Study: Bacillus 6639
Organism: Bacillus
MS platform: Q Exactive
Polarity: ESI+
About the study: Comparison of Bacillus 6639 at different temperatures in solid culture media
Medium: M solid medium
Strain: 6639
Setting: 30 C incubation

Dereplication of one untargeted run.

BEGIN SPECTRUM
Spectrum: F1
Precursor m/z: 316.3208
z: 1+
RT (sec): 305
  85.1013=1 "C6H13+"
  88.0758=10
  106.0864=21
  298.3095=1
  316.3210=100 "C19H42NO2+ (precursor)"
END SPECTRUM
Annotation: Ion formula C19H42NO2+; adduct and structure open. (p = 1.00)

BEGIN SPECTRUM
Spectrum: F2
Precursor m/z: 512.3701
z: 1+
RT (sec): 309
  84.0448=16 "C4H6NO+"
  102.0551=28 "C4H8NO2+"
  115.0867=100 "C5H11N2O+"
  268.2637=12 "C17H34NO+"
  370.2964=4 "C21H40NO4+"
  398.2914=6 "C22H40NO5+"
END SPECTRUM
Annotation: Likely formula C27H49N3O6 ([M+H]+, ion C27H50N3O6+). Class: Carboxylic acids and derivatives. (p = 0.92).
Chance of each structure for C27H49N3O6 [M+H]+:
6% CCCCCCCCCCCCCCC(O)CC(=O)NC(CCC(=O)O)C(=O)N1CCCC1C(N)=O (in silico)
4% CCCCCCCCCCCCCCC(O)CC(=O)NC(CCC(=O)O)C(=O)NC1CCCNC1=O (in silico)
90% other

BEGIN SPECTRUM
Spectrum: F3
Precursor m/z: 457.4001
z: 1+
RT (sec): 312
  88.0758=3 "C4H10NO+"
  97.1014=2 "C7H13+"
  112.0759=4 "C6H10NO+"
  114.0549=2 "C5H8NO2+"
  116.0707=40 "C5H10NO2+"
  135.1170=1
  158.0813=15 "C7H12NO3+"
  380.3160=9 "C23H42NO3+"
  398.3265=20 "C23H44NO4+"
  457.4001=100 "C26H53N2O4+ (precursor)"
END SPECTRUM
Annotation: Ion formula C26H53N2O4+; adduct and structure open. (p = 0.99)

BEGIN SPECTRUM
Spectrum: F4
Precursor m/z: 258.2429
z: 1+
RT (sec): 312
  80.9482=16
  87.0635=3
  101.0240=3
  132.9965=3
  181.1933=3
  212.2371=6 "C14H30N+"
  230.2480=83 "C14H32NO+"
  240.2323=35 "C15H30NO+"
  240.2683=11
  258.2431=100 "C15H32NO2+ (precursor)"
END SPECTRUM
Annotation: Likely formula C15H31NO2 ([M+H]+, ion C15H32NO2+). (p = 0.91)

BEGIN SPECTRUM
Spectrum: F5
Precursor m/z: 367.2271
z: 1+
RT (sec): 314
  91.0543=38 "C7H7+"
  93.0700=20 "C7H9+"
  103.0543=36 "C8H7+"
  119.0493=57 "C8H7O+"
  121.0650=17 "C8H9O+"
  123.0442=23 "C7H7O2+"
  145.1013=24 "C11H13+"
  147.0441=40 "C9H7O2+"
  297.1485=26 "C19H21O3+"
  367.2270=100 "C24H31O3+ (precursor)"
END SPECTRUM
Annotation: Ion formula C24H31O3+; adduct and structure open. (p = 0.99)

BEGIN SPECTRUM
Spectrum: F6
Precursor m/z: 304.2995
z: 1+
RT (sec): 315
  80.0497=2 "C5H6N+"
  91.0543=34 "C7H7+"
  212.2375=24 "C14H30N+"
  304.2998=100 "C21H38N+ (precursor)"
END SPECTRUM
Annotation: Benzododecinium, CCCCCCCCCCCC[N+](C)(C)Cc1ccccc1 or a close isomer (C21H38N, [M]+). Class: Benzene and substituted derivatives. (p = 0.97).
Chance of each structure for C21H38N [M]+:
97% Benzododecinium, CCCCCCCCCCCC[N+](C)(C)Cc1ccccc1
3% other

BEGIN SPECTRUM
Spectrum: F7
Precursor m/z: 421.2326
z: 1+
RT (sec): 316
  80.9481=4
  90.9768=2
  141.0878=2 "C6H14NaO2+"
  146.9819=29 "C2H5NaO4P+"
  203.0441=4 "C6H13NaO4P+"
  216.9226=3
  221.0550=9 "C6H15NaO5P+"
  226.9518=1
  321.1438=26 "C12H27NaO6P+"
  421.2330=100 "C18H39NaO7P+ (precursor)"
END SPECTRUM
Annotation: Likely formula C18H39O7P ([M+Na]+, ion C18H39NaO7P+). Class: Organic phosphoric acids and derivatives. (p = 0.99).
Chance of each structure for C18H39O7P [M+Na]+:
17% Tri(butoxyethyl)phosphate, CCCCOCCOP(=O)(OCCOCCCC)OCCOCCCC
83% other

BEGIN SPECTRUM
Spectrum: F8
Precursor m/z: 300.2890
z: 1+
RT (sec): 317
  83.0857=9 "C6H11+"
  89.0597=3
  97.1013=14 "C7H13+"
  111.1166=3 "C8H15+"
  212.2019=2 "C13H26NO+"
  226.2174=2 "C14H28NO+"
  240.2688=63 "C16H34N+"
  282.2790=100 "C18H36NO+"
END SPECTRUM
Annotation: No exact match. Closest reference: N-(10-hydroxy-10-methylundecyl)acetamide, CC(=O)NCCCCCCCCCC(C)(C)O ([M+H]+ 244.2271), shifted by +56.0626 (+C4H8). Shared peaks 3, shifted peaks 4. So [M+H]+ of C18H37NO2.

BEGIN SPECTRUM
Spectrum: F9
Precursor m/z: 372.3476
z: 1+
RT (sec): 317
  81.0701=54 "C6H9+"
  83.0858=78 "C6H11+"
  95.0858=58 "C7H11+"
  97.1014=100 "C7H13+"
  109.1014=39 "C8H13+"
  111.1169=44 "C8H15+"
  121.1018=23 "C9H13+"
  301.2903=24 "C22H37+"
  319.2993=44 "C22H39O+"
  354.3396=38
END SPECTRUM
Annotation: Ion formula C22H46NO3+; adduct and structure open. (p = 1.00)

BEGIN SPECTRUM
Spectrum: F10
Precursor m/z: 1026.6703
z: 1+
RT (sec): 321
  86.0966=89 "C5H12N+"
  199.1806=35 "C11H23N2O+"
  212.2010=24 "C13H26NO+"
  227.1755=38 "C12H23N2O2+"
  314.2328=21 "C17H32NO4+"
  342.2285=100
  441.2701=26
  455.3122=57
  568.3958=34
  685.4496=27
END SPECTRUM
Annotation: Level 3: related to the [M+H]+ ion of Surfactin A, CC(C)CCCCCCCC1CC(=O)NC(CCC(=O)O)C(=O)NC(CC(C)C)C(=O)NC(CC(C)C)C(=O)NC(C(C)C)C(=O)NC(CC(=O)O)C(=O)NC(CC(C)C)C(=O)NC(CC(C)C)C(=O)O1, with +H2O (+18.0106 Da). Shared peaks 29, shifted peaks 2. That gives C51H92N7O14+. Reads as water added: a hydrated form, or a less dehydrated ion of the same compound. Treat the relationship as a lead only.

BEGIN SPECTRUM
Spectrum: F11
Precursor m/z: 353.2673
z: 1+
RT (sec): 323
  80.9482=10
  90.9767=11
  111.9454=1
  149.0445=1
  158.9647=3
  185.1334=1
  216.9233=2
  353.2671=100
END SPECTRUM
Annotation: Unassigned.

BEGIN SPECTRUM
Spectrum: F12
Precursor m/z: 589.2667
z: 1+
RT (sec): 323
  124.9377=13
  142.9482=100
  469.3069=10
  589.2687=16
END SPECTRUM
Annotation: No confident match or formula.

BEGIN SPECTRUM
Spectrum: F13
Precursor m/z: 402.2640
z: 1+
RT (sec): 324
  79.0545=60 "C6H7+"
  81.0701=63 "C6H9+"
  91.0543=80 "C7H7+"
  93.0700=78 "C7H9+"
  95.0856=65 "C7H11+"
  105.0700=62 "C8H9+"
  117.0699=100 "C9H9+"
  129.0699=50 "C10H9+"
  131.0856=67 "C10H11+"
  181.1014=53 "C14H13+"
END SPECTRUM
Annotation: Ion formula C24H36NO4+; adduct and structure open. (p = 1.00)

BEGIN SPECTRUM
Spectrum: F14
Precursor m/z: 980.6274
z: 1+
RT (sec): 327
  84.0445=9 "C4H6NO+"
  86.0966=100 "C5H12N+"
  199.1801=35 "C11H23N2O+"
  201.1236=20 "C9H17N2O3+"
  227.1758=20 "C12H23N2O2+"
  296.1867=22
  314.1958=19 "C16H28NO5+"
  328.1888=8 "C16H22N7O+"
  427.2800=8 "C22H39N2O6+"
  685.4479=22
END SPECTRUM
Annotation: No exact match. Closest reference: Surfactin B, CC(C)CCCCCCCCC1CC(=O)NC(CCC(=O)O)C(=O)NC(CC(C)C)C(=O)NC(CC(C)C)C(=O)NC(C(C)C)C(=O)NC(CC(=O)O)C(=O)NC(CC(C)C)C(=O)NC(CC(C)C)C(=O)O1 ([M+H]+ 1022.6748), shifted by -42.0470 (-C3H6). 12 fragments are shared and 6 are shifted. Likely C49H85N7O13, observed as [M+H]+. Likely change: C3H6 fewer (shorter chain). The formula is firmer than the structure.

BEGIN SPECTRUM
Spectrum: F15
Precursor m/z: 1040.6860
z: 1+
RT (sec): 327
  86.0966=99 "C5H12N+"
  102.0550=28 "C4H8NO2+"
  199.1808=40 "C11H23N2O+"
  201.1234=21 "C9H17N2O3+"
  227.1759=33 "C12H23N2O2+"
  356.2436=100
  441.2694=29
  469.3280=46
  582.4105=39 "C31H56N3O7+"
  685.4471=19
END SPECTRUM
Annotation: Ion formula C52H94N7O14+; adduct and structure open. Class: Carboxylic acids and derivatives. (p = 0.99)

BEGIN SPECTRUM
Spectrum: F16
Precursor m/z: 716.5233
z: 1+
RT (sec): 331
  81.0702=15 "C6H9+"
  83.0858=10 "C6H11+"
  93.0702=4 "C7H9+"
  95.0856=18 "C7H11+"
  97.1012=8 "C7H13+"
  109.1013=7 "C8H13+"
  121.1013=10 "C9H13+"
  135.1168=6 "C10H15+"
  280.2638=5 "C18H34NO+"
  575.5042=100 "C37H67O4+"
END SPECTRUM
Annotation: [M+H]+ of PE 34:2, C39H74NO8P (rule-based lipid annotation).

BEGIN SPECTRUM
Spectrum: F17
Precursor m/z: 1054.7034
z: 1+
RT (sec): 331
  86.0966=94 "C5H12N+"
  102.0550=25 "C4H8NO2+"
  199.1810=32 "C11H23N2O+"
  227.1757=49 "C12H23N2O2+"
  240.2326=29 "C15H30NO+"
  370.2586=100 "C20H36NO5+"
  441.2700=39
  483.3429=58
  596.4254=42
  685.4523=34
END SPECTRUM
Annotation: Ion formula C53H96N7O14+; adduct and structure open. Class: Carboxylic acids and derivatives. (p = 0.95)

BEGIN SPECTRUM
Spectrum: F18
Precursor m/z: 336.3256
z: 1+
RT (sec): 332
  81.0701=79 "C6H9+"
  83.0857=38 "C6H11+"
  95.0856=100 "C7H11+"
  97.1012=48 "C7H13+"
  109.1012=63 "C8H13+"
  121.1011=24 "C9H13+"
  123.1171=37 "C9H15+"
  301.2887=43 "C22H37+"
  319.3000=77 "C22H39O+"
  336.3261=35 "C22H42NO+ (precursor)"
END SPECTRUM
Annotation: Likely formula C22H41NO ([M+H]+, ion C22H42NO+). (p = 0.95)

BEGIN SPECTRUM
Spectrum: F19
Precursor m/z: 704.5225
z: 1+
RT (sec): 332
  81.0702=13 "C6H9+"
  83.0858=9 "C6H11+"
  85.1013=7 "C6H13+"
  95.0857=21 "C7H11+"
  97.1014=6 "C7H13+"
  109.1011=10 "C8H13+"
  121.1007=4
  135.1167=7 "C10H15+"
  184.0733=3
  563.5038=100 "C36H67O4+"
END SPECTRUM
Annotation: Level 3: PE 33:1 | C38H74NO8P | [M+H]+. Only the total of carbons and double bonds is known.

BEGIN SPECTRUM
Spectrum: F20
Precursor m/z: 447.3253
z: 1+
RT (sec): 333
  81.0700=31 "C6H9+"
  93.0701=52 "C7H9+"
  95.0856=45 "C7H11+"
  105.0700=44 "C8H9+"
  107.0855=38 "C8H11+"
  131.0856=34 "C10H11+"
  133.1012=35 "C10H13+"
  145.1013=59 "C11H13+"
  147.1166=31 "C11H15+"
  447.3258=100 "C31H43O2+ (precursor)"
END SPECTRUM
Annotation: Formula only (level 4): ion C31H43O2+; adduct uncertain.

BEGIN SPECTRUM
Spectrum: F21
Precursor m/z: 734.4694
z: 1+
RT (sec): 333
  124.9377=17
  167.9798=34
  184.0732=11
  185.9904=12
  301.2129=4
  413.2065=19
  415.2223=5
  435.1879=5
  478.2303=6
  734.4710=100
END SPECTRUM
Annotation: Unassigned.

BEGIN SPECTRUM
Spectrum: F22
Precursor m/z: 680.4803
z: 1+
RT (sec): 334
  327.0768=15
  362.0811=5
  383.1414=28 "C22H24O4P+"
  436.8346=5
  439.2029=46 "C26H32O4P+"
  495.2670=100 "C30H40O4P+"
  551.3284=55 "C34H48O4P+"
  607.3919=67 "C38H56O4P+"
  622.1458=5
  663.4557=31 "C42H64O4P+"
END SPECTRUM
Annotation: Tris(2,4-di-tert-butylphenyl)phosphate, CC(C)(C)c1ccc(OP(=O)(Oc2ccc(C(C)(C)C)cc2C(C)(C)C)Oc2ccc(C(C)(C)C)cc2C(C)(C)C)c(C(C)(C)C)c1 or a close isomer (C42H63O4P, [M+NH4]+). Class: Organic phosphoric acids and derivatives. (p = 0.91).
Chance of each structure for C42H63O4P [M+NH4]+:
42% Tris(2,4-di-tert-butylphenyl)phosphate, CC(C)(C)c1ccc(OP(=O)(Oc2ccc(C(C)(C)C)cc2C(C)(C)C)Oc2ccc(C(C)(C)C)cc2C(C)(C)C)c(C(C)(C)C)c1
58% other

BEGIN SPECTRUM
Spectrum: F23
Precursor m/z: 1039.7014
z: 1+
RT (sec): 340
  84.0446=19 "C4H6NO+"
  86.0966=100 "C5H12N+"
  199.1805=38 "C11H23N2O+"
  201.1234=24 "C9H17N2O3+"
  227.1757=27 "C12H23N2O2+"
  229.1186=14 "C10H17N2O4+"
  338.2334=21
  356.2436=21
  441.2725=13
  685.4503=25
END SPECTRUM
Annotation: Surfactin B, CC(C)CCCCCCCCC1CC(=O)NC(CCC(=O)O)C(=O)NC(CC(C)C)C(=O)NC(CC(C)C)C(=O)NC(C(C)C)C(=O)NC(CC(=O)O)C(=O)NC(CC(C)C)C(=O)NC(CC(C)C)C(=O)O1 or a close isomer (C52H91N7O13, [M+NH4]+). Class: Peptidomimetics. (p = 0.98).
Chance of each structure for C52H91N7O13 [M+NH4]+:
17% Surfactin B, CC(C)CCCCCCCCC1CC(=O)NC(CCC(=O)O)C(=O)NC(CC(C)C)C(=O)NC(CC(C)C)C(=O)NC(C(C)C)C(=O)NC(CC(=O)O)C(=O)NC(CC(C)C)C(=O)NC(CC(C)C)C(=O)O1
9% Surfactin, CCCCCCCCCCCC1CC(=O)NC(CCC(=O)O)C(=O)NC(CC(C)C)C(=O)NC(CC(C)C)C(=O)NC(C(C)C)C(=O)NC(CC(=O)O)C(=O)NC(CC(C)C)C(=O)NC(CC(C)C)C(=O)O1
6% CCC(C)C1NC(=O)C(CC(C)C)NC(=O)C(CC(=O)O)NC(=O)C(C(C)C)NC(=O)C(CC(C)C)NC(=O)C(CC(C)C)NC(=O)C(CCC(=O)O)NC(=O)CC(CCCCCCCCC(C)C)OC1=O
4% CCC(C)CCCCCCCC1CC(=O)NC(CCC(=O)O)C(=O)NC(CC(C)C)C(=O)NC(CC(C)C)C(=O)NC(C(C)C)C(=O)NC(CC(=O)O)C(=O)NC(CC(C)C)C(=O)NC(CC(C)C)C(=O)O1
64% other

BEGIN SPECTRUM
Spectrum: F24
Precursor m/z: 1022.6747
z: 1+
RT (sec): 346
  84.0445=20 "C4H6NO+"
  86.0966=100 "C5H12N+"
  102.0550=14 "C4H8NO2+"
  199.1805=34 "C11H23N2O+"
  201.1234=26 "C9H17N2O3+"
  227.1756=27 "C12H23N2O2+"
  229.1185=15 "C10H17N2O4+"
  328.1868=16 "C15H26N3O5+"
  370.2591=14
  441.2720=14 "C21H37N4O6+"
END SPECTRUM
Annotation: Likely formula C52H91N7O13 ([M+H]+, ion C52H92N7O13+). Class: Peptidomimetics. (p = 0.98).
Chance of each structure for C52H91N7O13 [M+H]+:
44% CC(C)CCCCCCCCCC1CC(=O)NC(CCC(=O)O)C(=O)NC(CC(C)C)C(=O)NC(CC(C)C)C(=O)NC(C(C)C)C(=O)NC(CC(=O)O)C(=O)NC(CC(C)C)C(=O)NC(C(C)C)C(=O)O1
12% CCC(C)CCCCCCCCC1CC(=O)NC(CCC(=O)O)C(=O)NC(CC(C)C)C(=O)NC(CC(C)C)C(=O)NC(C(C)C)C(=O)NC(CC(=O)O)C(=O)NC(CC(C)C)C(=O)NC(C(C)C)C(=O)O1
4% CCCCCCCCCCCCCC1OC(=O)C(CC(C)C)NC(=O)C(CC(C)C)NC(=O)C(CC(=O)O)NC(=O)C(C(C)C)NC(=O)C(CC(C)C)NC(=O)C(C(C)C)NC(=O)C(CCC(=O)O)NC1=O
40% other

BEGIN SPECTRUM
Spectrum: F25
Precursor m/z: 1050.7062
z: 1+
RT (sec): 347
  84.0446=14 "C4H6NO+"
  86.0966=100 "C5H12N+"
  199.1807=31 "C11H23N2O+"
  201.1235=20 "C9H17N2O3+"
  227.1756=23 "C12H23N2O2+"
  229.1185=14 "C10H17N2O4+"
  342.2026=15
  352.2489=13
  370.2589=16
  699.4660=14
END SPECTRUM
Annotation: Likely formula C54H95N7O13 ([M+H]+, ion C54H96N7O13+). Class: Peptidomimetics. (p = 0.98).
Chance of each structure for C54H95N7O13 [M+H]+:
19% CC(C)CCCCCCCCCC1CC(=O)NC(CCC(=O)O)C(=O)NC(CC(C)C)C(=O)NC(CC(C)C)C(=O)NC(CC(C)C)C(=O)NC(CC(=O)O)C(=O)NC(CC(C)C)C(=O)NC(CC(C)C)C(=O)O1 (in silico)
3% [Ile4,7]Surfactin, CCCCCCCCCCCCC1CC(=O)NC(CCC(=O)O)C(=O)NC(CC(C)C)C(=O)NC(CC(C)C)C(=O)NC(C(C)CC)C(=O)NC(CC(=O)O)C(=O)NC(CC(C)C)C(=O)NC(C(C)CC)C(=O)O1
78% other

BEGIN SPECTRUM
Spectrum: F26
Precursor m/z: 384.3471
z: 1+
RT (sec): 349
  81.0701=14 "C6H9+"
  83.0857=23 "C6H11+"
  95.0857=15 "C7H11+"
  97.1013=28 "C7H13+"
  109.1015=10 "C8H13+"
  111.1170=12 "C8H15+"
  135.1171=12 "C10H15+"
  303.3045=19 "C22H39+"
  321.3152=28 "C22H41O+"
  338.3416=100 "C22H44NO+"
END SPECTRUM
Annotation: Likely formula C23H45NO3 ([M+H]+, ion C23H46NO3+). (p = 0.98).
Chance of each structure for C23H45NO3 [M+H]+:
14% 23-amino-23-oxotricosanoic acid, NC(=O)CCCCCCCCCCCCCCCCCCCCCC(=O)O
86% other

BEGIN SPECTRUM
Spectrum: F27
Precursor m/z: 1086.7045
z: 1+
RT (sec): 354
  267.1694=4 "C12H21N5O2+•"
  320.2305=17
  391.2678=24
  410.8412=4
  463.2525=9
  481.2644=23
  707.4248=4
  722.5362=5
  758.5259=4
  1086.7034=100 "C55H97N7NaO13+ (precursor)"
END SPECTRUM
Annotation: Likely formula C55H97N7O13 ([M+Na]+, ion C55H97N7NaO13+). Class: Peptidomimetics. (p = 0.94)

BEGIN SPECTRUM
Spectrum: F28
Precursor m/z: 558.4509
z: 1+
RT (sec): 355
  81.0700=88 "C6H9+"
  93.0699=65 "C7H9+"
  95.0855=100 "C7H11+"
  107.0858=59 "C8H11+"
  109.1012=78 "C8H13+"
  119.0853=53 "C9H11+"
  121.1013=49 "C9H13+"
  133.1011=53 "C10H13+"
  135.1168=47 "C10H15+"
  149.1329=35 "C11H17+"
END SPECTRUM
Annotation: Ion formula C35H60NO4+; adduct and structure open. (p = 0.96)

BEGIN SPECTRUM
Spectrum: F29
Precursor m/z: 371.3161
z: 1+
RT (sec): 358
  83.0492=5 "C5H7O+"
  101.0598=66 "C5H9O2+"
  111.0442=77 "C6H7O2+"
  129.0547=100 "C6H9O3+"
  147.0654=93 "C6H11O4+"
  254.2532=3
  354.3464=2
END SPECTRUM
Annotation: Level 3: C22H42O4 | [M+H]+ | Di(2-ethylhexyl) adipate or isomer | CCCCC(CC)COC(=O)CCCCC(=O)OCC(CC)CCCC. Class: Lipids and lipid-like molecules > Fatty Acyls.

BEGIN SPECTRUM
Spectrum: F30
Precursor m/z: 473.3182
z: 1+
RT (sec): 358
  249.0675=22 "C13H14O3P+"
  305.1300=47 "C17H22O3P+"
  361.1930=100 "C21H30O3P+"
  417.2555=34 "C25H38O3P+"
  473.3190=7 "C29H46O3P+ (precursor)"
END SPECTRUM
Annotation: Likely formula C29H45O3P ([M+H]+, ion C29H46O3P+). Class: Benzene and substituted derivatives. (p = 0.92).
Chance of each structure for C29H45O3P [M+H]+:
25% CC(C)(C)c1ccc(OP(C)(=O)Oc2ccc(C(C)(C)C)cc2C(C)(C)C)c(C(C)(C)C)c1
14% bis(2,4-ditert-butylphenyl) methyl phosphite, COP(Oc1ccc(C(C)(C)C)cc1C(C)(C)C)Oc1ccc(C(C)(C)C)cc1C(C)(C)C
11% Cc1cc(C(C)(C)C)c(OP(O)Oc2ccc(C(C)(C)C)cc2C(C)(C)C)c(C(C)(C)C)c1
50% other
